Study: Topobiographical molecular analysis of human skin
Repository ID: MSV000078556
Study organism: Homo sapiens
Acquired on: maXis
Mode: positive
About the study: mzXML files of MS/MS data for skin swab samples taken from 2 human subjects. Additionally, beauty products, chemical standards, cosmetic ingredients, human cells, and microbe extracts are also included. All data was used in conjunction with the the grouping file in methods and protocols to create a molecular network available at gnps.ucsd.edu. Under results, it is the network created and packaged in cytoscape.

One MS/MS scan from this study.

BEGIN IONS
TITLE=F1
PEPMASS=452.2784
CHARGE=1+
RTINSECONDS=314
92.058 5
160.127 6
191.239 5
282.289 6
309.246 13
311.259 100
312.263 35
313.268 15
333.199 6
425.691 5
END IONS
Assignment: Ion formula C21H43NO7P+; adduct and structure open. (p = 0.94)
